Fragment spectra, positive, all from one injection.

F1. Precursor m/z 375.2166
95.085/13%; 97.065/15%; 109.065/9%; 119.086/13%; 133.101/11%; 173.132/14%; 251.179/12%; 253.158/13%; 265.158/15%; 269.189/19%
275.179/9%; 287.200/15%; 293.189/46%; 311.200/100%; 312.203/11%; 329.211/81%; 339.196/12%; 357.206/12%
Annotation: Ion C22H31O5+, likely [M+H]+ of C22H30O5; structure open. (p = 0.96). Retention time: 220 s.

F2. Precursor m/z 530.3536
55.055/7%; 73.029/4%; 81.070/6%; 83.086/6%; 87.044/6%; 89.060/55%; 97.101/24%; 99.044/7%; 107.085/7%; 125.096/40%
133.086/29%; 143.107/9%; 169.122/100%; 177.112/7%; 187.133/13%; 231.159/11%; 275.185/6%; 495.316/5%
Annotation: Assigned ions: 169.122 C10H17O2+, 125.096 C8H13O+, 97.101 C7H13+, 89.060 C4H9O2+. Ion C24H52NO11+, likely [M+NH4]+ of C24H48O11; structure open. (p = 0.99). Retention time: 234 s.

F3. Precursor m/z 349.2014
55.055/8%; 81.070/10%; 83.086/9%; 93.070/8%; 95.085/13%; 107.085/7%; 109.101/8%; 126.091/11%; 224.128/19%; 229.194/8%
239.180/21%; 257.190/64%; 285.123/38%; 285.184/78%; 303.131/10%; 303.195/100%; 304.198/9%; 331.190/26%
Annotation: Ion C20H29O5+, likely [M+H]+ of C20H28O5; structure open. (p = 0.95). Retention time: 234 s.
Structure candidates for C20H28O5 [M+H]+, most likely first: Gibberellin A53, C=C1CC23CC1(O)CCC2C1(C)CCCC(C)(C(=O)O)C1C3C(=O)O (9%); C=C1CC23CC1CCC2C1(CO)CCCC(C)(C(=O)O)C1C3C(=O)O (7%); C=C1CC2(C=O)CC1CCC2C1(C)CCCC(C)(C(=O)O)C1C(=O)O (3%); other (81%)

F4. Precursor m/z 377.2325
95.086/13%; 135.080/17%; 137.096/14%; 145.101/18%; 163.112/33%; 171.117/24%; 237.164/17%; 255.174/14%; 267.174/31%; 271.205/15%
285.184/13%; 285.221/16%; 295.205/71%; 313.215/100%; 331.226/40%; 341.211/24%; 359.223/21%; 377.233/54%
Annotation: Composition C22H33O5+; not identified further. (p = 1.00). Retention time: 226 s.

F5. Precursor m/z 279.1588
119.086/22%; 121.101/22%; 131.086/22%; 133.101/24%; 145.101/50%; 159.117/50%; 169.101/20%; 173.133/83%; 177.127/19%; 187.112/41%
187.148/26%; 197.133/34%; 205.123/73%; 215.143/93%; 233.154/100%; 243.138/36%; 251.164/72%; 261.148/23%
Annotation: Assigned ions: 233.154 C15H21O2+, 215.143 C15H19O+, 205.123 C13H17O2+, 173.133 C13H17+. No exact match. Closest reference: Deoxyartemisinin, CC1CCC2C(C)C(=O)OC3OC4(C)CCC1C32O4 ([M+H]+ 267.1591), shifted by +12.0000 (+C). Likely C16H22O4, observed as [M+H]+. The formula is firmer than the structure. Retention time: 214 s.

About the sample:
Organism: Homo sapiens
Acquired on: Q Exactive
Study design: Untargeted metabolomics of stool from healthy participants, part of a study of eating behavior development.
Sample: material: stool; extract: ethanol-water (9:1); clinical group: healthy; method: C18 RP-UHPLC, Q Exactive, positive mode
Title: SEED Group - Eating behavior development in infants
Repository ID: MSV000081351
